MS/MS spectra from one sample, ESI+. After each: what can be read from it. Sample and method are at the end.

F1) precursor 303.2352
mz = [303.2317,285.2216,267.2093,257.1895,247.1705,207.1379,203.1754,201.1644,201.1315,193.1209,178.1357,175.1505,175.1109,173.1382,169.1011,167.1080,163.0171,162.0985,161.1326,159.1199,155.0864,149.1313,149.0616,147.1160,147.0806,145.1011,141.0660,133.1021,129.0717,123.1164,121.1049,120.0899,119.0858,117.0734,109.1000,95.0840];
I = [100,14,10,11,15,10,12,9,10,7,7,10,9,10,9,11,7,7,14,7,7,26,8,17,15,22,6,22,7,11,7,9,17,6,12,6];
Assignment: Ion formula C20H31O2+; adduct and structure open. Elutes at 11.1 min.
Assigned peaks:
303.2317 = C20H31O2+ precursor
285.2216 = C20H29O+ loss of H2O
267.2093 = C20H27+ loss of 2 H2O
257.1895 = C18H25O+ loss of C2H6O
247.1705 = C16H23O2+ loss of C4H8
207.1379 = C13H19O2+ loss of C7H12
201.1644 = C15H21+ loss of C5H10O2
193.1209 = C12H17O2+ loss of C8H14
175.1109 = C12H15O+ loss of C8H16O
167.1080 = C10H15O2+ loss of C10H16
161.1326 = C12H17+ loss of C8H14O2
155.0864 = C12H11+ loss of C8H20O2
149.1313 = C11H17+ loss of C9H14O2
147.1160 = C11H15+ loss of C9H16O2
147.0806 = C10H11O+ loss of C10H20O
145.1011 = C11H13+ loss of C9H18O2
133.1021 = C10H13+ loss of C10H18O2
123.1164 = C9H15+ loss of C11H16O2
119.0858 = C9H11+ loss of C11H20O2
109.1000 = C8H13+ loss of C12H18O2
95.0840 = C7H11+

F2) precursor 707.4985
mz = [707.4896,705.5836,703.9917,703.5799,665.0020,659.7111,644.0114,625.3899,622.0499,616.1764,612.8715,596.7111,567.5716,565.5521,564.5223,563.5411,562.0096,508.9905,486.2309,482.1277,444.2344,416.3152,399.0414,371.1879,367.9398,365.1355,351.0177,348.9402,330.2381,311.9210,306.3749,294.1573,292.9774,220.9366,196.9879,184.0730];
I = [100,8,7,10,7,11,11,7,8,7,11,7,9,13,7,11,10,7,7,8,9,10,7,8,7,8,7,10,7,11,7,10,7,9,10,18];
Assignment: No annotation. Elutes at 10.9 min.

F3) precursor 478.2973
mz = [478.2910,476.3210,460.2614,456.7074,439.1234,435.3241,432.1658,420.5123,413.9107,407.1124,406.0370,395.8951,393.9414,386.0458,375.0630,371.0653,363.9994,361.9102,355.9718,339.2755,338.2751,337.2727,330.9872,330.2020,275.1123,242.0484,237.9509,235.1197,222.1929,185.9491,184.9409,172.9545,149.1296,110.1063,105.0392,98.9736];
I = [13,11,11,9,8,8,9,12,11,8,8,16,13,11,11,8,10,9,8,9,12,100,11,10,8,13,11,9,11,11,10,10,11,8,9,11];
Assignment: Lipid: LPE 18:2 (C23H44NO7P, [M+H]+). Elutes at 8.6 min.
Assigned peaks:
478.2910 = C23H45NO7P+ precursor
337.2727 = C21H37O3+ loss of C2H8NO4P

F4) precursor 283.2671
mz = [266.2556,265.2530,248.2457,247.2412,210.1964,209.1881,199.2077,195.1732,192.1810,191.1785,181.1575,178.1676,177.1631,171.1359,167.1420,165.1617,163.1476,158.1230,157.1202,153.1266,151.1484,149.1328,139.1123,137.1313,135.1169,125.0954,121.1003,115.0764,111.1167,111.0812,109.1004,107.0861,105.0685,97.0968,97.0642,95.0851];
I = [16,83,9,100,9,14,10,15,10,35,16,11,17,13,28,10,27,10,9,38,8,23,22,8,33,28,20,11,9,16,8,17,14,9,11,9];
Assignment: Ion formula C18H35O2+; adduct and structure open. Elutes at 12.5 min.
Assigned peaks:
265.2530 = C18H33O+ loss of H2O
247.2412 = C18H31+ loss of 2 H2O
209.1881 = C14H25O+ loss of C4H10O
195.1732 = C13H23O+ loss of C5H12O
181.1575 = C12H21O+ loss of C6H14O
171.1359 = C10H19O2+ loss of C8H16
167.1420 = C11H19O+ loss of C7H16O
165.1617 = C12H21+ loss of C6H14O2
157.1202 = C9H17O2+ loss of C9H18
153.1266 = C10H17O+ loss of C8H18O
151.1484 = C11H19+ loss of C7H16O2
149.1328 = C11H17+ loss of C7H18O2
139.1123 = C9H15O+ loss of C9H20O
137.1313 = C10H17+ loss of C8H18O2
135.1169 = C10H15+ loss of C8H20O2
125.0954 = C8H13O+ loss of C10H22O
121.1003 = C9H13+ loss of C9H22O2
115.0764 = C6H11O2+ loss of C12H24
111.1167 = C8H15+ loss of C10H20O2
111.0812 = C7H11O+ loss of C11H24O
109.1004 = C8H13+ loss of C10H22O2
107.0861 = C8H11+ loss of C10H24O2
105.0685 = C8H9+ loss of C10H26O2
97.0642 = C6H9O+ loss of C12H26O
95.0851 = C7H11+ loss of C11H24O2

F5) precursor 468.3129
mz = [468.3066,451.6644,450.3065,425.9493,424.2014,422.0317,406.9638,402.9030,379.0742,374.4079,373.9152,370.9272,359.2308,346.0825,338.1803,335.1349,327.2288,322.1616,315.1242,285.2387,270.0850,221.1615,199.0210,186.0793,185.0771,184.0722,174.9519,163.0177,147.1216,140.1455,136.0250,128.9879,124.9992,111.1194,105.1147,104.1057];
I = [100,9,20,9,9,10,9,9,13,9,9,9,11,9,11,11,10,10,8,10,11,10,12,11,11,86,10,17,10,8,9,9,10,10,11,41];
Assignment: Lipid: LPC 14:0 (C22H46NO7P, [M+H]+). Elutes at 8.2 min.
Assigned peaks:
468.3066 = C22H47NO7P+ precursor
359.2308 = C19H36O4P+ loss of C3H11NO3
327.2288 = C15H36O5P+ loss of C7H11NO2
285.2387 = C17H33O3+ loss of C5H14NO4P
184.0722 = C5H15NO4P+
124.9992 = C2H6O4P+
104.1057 = C5H14NO+

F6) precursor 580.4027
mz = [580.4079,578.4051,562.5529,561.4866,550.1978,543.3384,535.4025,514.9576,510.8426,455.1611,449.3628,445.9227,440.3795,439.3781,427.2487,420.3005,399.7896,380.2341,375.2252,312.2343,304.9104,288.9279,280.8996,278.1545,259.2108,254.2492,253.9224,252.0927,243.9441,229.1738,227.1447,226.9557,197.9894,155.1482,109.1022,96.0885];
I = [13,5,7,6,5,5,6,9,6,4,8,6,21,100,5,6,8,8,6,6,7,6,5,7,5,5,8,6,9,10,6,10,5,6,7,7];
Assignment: Fragments are those of a phosphatidylethanolamine. Mass fits PE 24:0, C29H58NO8P, as [M+H]+. Only the total of carbons and double bonds is known. Elutes at 12.1 min.
Assigned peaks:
449.3628 = C28H49O4+ loss of CH10NO4P
439.3781 = C27H51O4+ loss of C2H8NO4P
427.2487 = C19H40O8P+ loss of C10H19N
312.2343 = C21H30NO+
278.1545 = C19H20NO+
254.2492 = C16H32NO+
227.1447 = C16H19O+
109.1022 = C8H13+

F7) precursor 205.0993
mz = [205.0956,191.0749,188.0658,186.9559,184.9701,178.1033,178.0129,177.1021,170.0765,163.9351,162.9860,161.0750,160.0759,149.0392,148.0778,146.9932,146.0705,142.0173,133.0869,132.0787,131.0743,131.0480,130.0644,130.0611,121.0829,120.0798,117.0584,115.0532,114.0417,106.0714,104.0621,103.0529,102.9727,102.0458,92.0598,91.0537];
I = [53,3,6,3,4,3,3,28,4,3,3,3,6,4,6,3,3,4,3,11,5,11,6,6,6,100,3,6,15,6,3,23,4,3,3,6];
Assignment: Ion formula C11H13N2O2+; adduct and structure open. Likely class: Carboxylic acids and derivatives. May be an in-source fragment. Elutes at 1.8 min.
Assigned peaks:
205.0956 = C11H13N2O2+ precursor
177.1021 = C10H13N2O+ loss of CO
160.0759 = C10H10NO+ loss of CH3NO
132.0787 = C9H10N+ loss of C2H3NO2
131.0480 = C9H7O+ loss of C2H6N2O
130.0644 = C9H8N+ loss of C2H5NO2
120.0798 = C8H10N+ loss of C3H3NO2
115.0532 = C9H7+ loss of C2H6N2O2
103.0529 = C8H7+ loss of C3H6N2O2
91.0537 = C7H7+ loss of C4H6N2O2

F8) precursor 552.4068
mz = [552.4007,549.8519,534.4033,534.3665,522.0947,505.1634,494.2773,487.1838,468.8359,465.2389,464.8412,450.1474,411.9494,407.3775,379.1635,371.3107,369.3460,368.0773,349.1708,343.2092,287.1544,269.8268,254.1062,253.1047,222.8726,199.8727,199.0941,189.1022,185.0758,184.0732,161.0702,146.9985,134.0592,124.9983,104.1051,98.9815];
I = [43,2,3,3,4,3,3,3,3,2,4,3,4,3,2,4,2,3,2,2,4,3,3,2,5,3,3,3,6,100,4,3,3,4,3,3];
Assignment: Likely formula C28H58NO7P ([M+H]+, ion C28H59NO7P+). Elutes at 10.2 min.
Assigned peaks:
552.4007 = C28H59NO7P+ precursor
124.9983 = C2H6O4P+

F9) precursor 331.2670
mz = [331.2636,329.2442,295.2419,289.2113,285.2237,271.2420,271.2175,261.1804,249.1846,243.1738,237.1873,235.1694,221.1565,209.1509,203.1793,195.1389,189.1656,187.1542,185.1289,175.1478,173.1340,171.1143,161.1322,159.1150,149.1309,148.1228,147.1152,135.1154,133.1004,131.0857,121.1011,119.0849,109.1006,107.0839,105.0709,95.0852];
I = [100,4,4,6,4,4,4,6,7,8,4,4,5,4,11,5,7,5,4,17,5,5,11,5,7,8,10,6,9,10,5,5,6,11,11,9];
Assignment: Ion formula C22H35O2+; adduct and structure open. Elutes at 12.0 min.
Assigned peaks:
331.2636 = C22H35O2+ precursor
295.2419 = C22H31+ loss of 2 H2O
285.2237 = C20H29O+ loss of C2H6O
271.2420 = C20H31+ loss of C2H4O2
249.1846 = C16H25O2+ loss of C6H10
243.1738 = C17H23O+ loss of C5H12O
235.1694 = C15H23O2+ loss of C7H12
209.1509 = C13H21O2+ loss of C9H14
203.1793 = C15H23+ loss of C7H12O2
195.1389 = C12H19O2+ loss of C10H16
189.1656 = C14H21+ loss of C8H14O2
175.1478 = C13H19+ loss of C9H16O2
173.1340 = C13H17+ loss of C9H18O2
161.1322 = C12H17+ loss of C10H18O2
159.1150 = C12H15+ loss of C10H20O2
149.1309 = C11H17+ loss of C11H18O2
147.1152 = C11H15+ loss of C11H20O2
135.1154 = C10H15+ loss of C12H20O2
133.1004 = C10H13+ loss of C12H22O2
131.0857 = C10H11+
121.1011 = C9H13+
119.0849 = C9H11+
109.1006 = C8H13+
107.0839 = C8H11+
105.0709 = C8H9+
95.0852 = C7H11+

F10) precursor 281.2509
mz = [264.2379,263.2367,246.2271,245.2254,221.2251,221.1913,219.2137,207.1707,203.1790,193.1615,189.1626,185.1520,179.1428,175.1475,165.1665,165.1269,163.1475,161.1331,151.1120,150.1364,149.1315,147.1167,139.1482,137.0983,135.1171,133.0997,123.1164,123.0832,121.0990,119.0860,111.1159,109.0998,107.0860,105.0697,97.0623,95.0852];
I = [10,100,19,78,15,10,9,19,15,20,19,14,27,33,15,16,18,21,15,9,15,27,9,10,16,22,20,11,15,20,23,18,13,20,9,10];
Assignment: Ion formula C18H33O2+; adduct and structure open. Elutes at 11.9 min.
Assigned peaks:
263.2367 = C18H31O+ loss of H2O
245.2254 = C18H29+ loss of 2 H2O
221.2251 = C16H29+ loss of C2H4O2
221.1913 = C15H25O+ loss of C3H8O
203.1790 = C15H23+ loss of C3H10O2
185.1520 = C11H21O2+ loss of C7H12
179.1428 = C12H19O+ loss of C6H14O
165.1269 = C11H17O+ loss of C7H16O
163.1475 = C12H19+ loss of C6H14O2
151.1120 = C10H15O+ loss of C8H18O
149.1315 = C11H17+ loss of C7H16O2
147.1167 = C11H15+ loss of C7H18O2
139.1482 = C10H19+ loss of C8H14O2
135.1171 = C10H15+ loss of C8H18O2
133.0997 = C10H13+ loss of C8H20O2
123.1164 = C9H15+ loss of C9H18O2
121.0990 = C9H13+ loss of C9H20O2
119.0860 = C9H11+ loss of C9H22O2
111.1159 = C8H15+ loss of C10H18O2
109.0998 = C8H13+ loss of C10H20O2
107.0860 = C8H11+ loss of C10H22O2
105.0697 = C8H9+ loss of C10H24O2
95.0852 = C7H11+ loss of C11H22O2

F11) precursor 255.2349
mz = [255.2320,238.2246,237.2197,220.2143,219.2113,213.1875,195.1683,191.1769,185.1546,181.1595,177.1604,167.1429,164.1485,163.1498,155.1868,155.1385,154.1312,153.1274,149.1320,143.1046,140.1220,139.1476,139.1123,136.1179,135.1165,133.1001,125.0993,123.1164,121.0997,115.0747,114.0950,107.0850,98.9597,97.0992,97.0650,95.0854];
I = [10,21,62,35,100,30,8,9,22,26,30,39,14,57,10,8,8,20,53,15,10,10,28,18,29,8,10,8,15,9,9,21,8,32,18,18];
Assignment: Ion formula C16H31O2+; adduct and structure open. Elutes at 11.5 min.
Assigned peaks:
255.2320 = C16H31O2+ precursor
237.2197 = C16H29O+ loss of H2O
219.2113 = C16H27+ loss of 2 H2O
191.1769 = C14H23+ loss of C2H8O2
185.1546 = C11H21O2+ loss of C5H10
181.1595 = C12H21O+ loss of C4H10O
167.1429 = C11H19O+ loss of C5H12O
153.1274 = C10H17O+ loss of C6H14O
143.1046 = C8H15O2+ loss of C8H16
139.1476 = C10H19+ loss of C6H12O2
139.1123 = C9H15O+ loss of C7H16O
135.1165 = C10H15+ loss of C6H16O2
133.1001 = C10H13+ loss of C6H18O2
123.1164 = C9H15+ loss of C7H16O2
121.0997 = C9H13+ loss of C7H18O2
115.0747 = C6H11O2+ loss of C10H20
107.0850 = C8H11+ loss of C8H20O2
97.0992 = C7H13+ loss of C9H18O2
97.0650 = C6H9O+ loss of C10H22O
95.0854 = C7H11+ loss of C9H20O2

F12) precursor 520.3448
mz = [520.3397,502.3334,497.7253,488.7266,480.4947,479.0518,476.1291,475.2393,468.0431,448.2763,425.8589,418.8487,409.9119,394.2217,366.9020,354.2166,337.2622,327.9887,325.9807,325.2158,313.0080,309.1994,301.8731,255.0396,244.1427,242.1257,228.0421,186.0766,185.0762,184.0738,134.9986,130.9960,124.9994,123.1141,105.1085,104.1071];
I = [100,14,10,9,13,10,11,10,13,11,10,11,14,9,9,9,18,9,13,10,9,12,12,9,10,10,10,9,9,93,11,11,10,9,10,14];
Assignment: Fragments are those of a lysophosphatidylcholine. Mass fits LPC 18:2, C26H50NO7P, as [M+H]+. Elutes at 8.9 min.
Assigned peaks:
520.3397 = C26H51NO7P+ precursor
502.3334 = C26H49NO6P+ loss of H2O
448.2763 = C22H43NO6P+ loss of C4H8O
255.0396 = C11H12O5P+
124.9994 = C2H6O4P+
104.1071 = C5H14NO+

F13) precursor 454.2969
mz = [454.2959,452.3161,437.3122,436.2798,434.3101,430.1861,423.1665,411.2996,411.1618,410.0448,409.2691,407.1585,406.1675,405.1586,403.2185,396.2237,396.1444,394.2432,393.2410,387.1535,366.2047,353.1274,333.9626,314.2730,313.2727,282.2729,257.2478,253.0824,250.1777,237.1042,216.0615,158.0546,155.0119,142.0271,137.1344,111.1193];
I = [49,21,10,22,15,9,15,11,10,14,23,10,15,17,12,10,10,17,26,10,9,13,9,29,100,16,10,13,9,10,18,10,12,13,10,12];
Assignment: Fragments are those of a lysophosphatidylethanolamine. Mass fits LPE 16:0, C21H44NO7P, as [M+H]+. Elutes at 9.1 min.
Assigned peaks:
454.2959 = C21H45NO7P+ precursor
436.2798 = C21H43NO6P+ loss of H2O
409.2691 = C20H42O6P+ loss of CH3NO
393.2410 = C19H38O6P+ loss of C2H7NO
366.2047 = C16H33NO6P+ loss of C5H12O
313.2727 = C19H37O3+ loss of C2H8NO4P
257.2478 = C16H33O2+ loss of C5H12NO5P
253.0824 = C9H18O6P+
216.0615 = C5H15NO6P+

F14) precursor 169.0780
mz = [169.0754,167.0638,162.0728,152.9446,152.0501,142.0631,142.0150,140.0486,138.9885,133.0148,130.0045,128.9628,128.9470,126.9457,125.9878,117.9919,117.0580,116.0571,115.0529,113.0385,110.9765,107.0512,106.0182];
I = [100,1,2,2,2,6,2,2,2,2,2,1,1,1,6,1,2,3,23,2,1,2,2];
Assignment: Likely formula C11H8N2 ([M+H]+, ion C11H9N2+). Elutes at 3.0 min.
Assigned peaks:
169.0754 = C11H9N2+ precursor
152.0501 = C11H6N+ loss of NH3
142.0631 = C10H8N+ loss of HCN
140.0486 = C10H6N+ loss of CH3N
115.0529 = C9H7+ loss of C2H2N2
113.0385 = C9H5+ loss of C2H4N2
Possible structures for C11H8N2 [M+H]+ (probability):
Norharman, c1ccc2c(c1)[nH]c1cnccc12, p=0.15
Carboline, c1ccc2c(c1)[nH]c1ncccc12, p=0.05
none of these, p=0.80

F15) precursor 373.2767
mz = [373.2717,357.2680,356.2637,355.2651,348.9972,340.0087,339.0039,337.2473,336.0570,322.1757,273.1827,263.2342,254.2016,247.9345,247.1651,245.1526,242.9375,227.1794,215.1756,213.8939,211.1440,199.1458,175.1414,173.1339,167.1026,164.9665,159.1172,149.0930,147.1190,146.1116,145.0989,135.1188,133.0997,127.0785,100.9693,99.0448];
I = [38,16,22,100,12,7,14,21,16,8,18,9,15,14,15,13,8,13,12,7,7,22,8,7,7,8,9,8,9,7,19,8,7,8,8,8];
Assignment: Ion formula C24H37O3+; adduct and structure open. Elutes at 7.1 min.
Assigned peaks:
373.2717 = C24H37O3+ precursor
355.2651 = C24H35O2+ loss of H2O
273.1827 = C18H25O2+ loss of C6H12O
263.2342 = C18H31O+ loss of C6H6O2
245.1526 = C16H21O2+ loss of C8H16O
227.1794 = C17H23+ loss of C7H14O3
199.1458 = C15H19+ loss of C9H18O3
173.1339 = C13H17+
159.1172 = C12H15+
133.0997 = C10H13+
99.0448 = C5H7O2+

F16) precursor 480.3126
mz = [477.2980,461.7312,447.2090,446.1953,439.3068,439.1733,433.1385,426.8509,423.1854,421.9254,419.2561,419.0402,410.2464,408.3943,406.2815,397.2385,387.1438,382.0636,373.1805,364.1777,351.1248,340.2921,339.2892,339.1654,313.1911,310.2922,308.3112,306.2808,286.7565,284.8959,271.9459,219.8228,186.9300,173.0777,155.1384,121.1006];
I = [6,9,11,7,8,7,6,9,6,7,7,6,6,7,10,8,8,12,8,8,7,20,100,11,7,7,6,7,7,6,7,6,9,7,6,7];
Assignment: [M+H]+ of LPE 18:1, C23H46NO7P (rule-based lipid annotation). Elutes at 9.2 min.
Assigned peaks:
419.2561 = C21H40O6P+ loss of C2H7NO
410.2464 = C22H37NO4P+ loss of CH10O3
339.2892 = C21H39O3+ loss of C2H8NO4P
306.2808 = C20H36NO+ loss of C3H11O6P
121.1006 = C9H13+

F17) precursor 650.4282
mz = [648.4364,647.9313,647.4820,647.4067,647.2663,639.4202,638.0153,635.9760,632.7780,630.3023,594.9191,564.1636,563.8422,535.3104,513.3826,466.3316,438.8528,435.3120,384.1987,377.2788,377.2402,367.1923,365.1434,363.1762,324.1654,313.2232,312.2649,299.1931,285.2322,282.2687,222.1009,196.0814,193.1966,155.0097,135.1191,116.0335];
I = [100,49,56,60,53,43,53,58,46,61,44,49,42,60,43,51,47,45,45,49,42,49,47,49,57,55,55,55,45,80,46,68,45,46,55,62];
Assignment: No annotation. Elutes at 12.1 min.

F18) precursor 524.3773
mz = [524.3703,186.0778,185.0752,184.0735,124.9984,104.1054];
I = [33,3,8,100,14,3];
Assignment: Ion formula C26H55NO7P+; adduct and structure open. Likely class: Glycerophospholipids. Elutes at 10.0 min.
Assigned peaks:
524.3703 = C26H55NO7P+ precursor
124.9984 = C2H6O4P+

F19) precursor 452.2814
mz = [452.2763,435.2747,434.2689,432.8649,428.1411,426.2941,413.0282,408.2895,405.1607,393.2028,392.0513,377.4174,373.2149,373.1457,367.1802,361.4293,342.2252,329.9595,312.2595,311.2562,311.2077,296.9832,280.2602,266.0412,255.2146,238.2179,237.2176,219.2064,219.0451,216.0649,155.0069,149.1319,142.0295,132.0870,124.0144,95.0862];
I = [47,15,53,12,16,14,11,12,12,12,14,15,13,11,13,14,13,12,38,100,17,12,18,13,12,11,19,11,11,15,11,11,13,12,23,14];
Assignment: LPE 16:1, C21H42NO7P, [M+H]+; lysophosphatidylethanolamine by its class-specific fragments. Elutes at 8.5 min.
Assigned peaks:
452.2763 = C21H43NO7P+ precursor
434.2689 = C21H41NO6P+ loss of H2O
408.2895 = C20H43NO5P+ loss of CO2
393.2028 = C18H34O7P+ loss of C3H9N
373.2149 = C19H34O5P+ loss of C2H9NO2
311.2562 = C19H35O3+ loss of C2H8NO4P
280.2602 = C18H34NO+ loss of C3H9O6P
238.2179 = C15H28NO+
149.1319 = C11H17+
124.0144 = C2H7NO3P+
95.0862 = C7H11+

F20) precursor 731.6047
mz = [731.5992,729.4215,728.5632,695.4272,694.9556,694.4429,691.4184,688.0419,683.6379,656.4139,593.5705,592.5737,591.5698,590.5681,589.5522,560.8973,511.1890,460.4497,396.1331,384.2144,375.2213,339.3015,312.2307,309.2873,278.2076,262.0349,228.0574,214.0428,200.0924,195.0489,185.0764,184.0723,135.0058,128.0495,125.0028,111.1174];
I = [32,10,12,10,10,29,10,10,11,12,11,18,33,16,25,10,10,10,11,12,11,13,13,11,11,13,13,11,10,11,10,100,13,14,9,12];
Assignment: Level 3: SM 36:1;O2 | C41H83N2O6P | [M+H]+. Elutes at 12.0 min.
Assigned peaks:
731.5992 = C41H84N2O6P+ precursor
590.5681 = C35H77NO3P+ loss of C6H7NO3
460.4497 = C31H58NO+
309.2873 = C19H37N2O+
184.0723 = C5H15NO4P+
128.0495 = C9H6N+
111.1174 = C8H15+

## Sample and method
Species: Fusobacterium periodonticum
Mass spectrometer: maXis
Sample metadata: material: biofilm extract
Project: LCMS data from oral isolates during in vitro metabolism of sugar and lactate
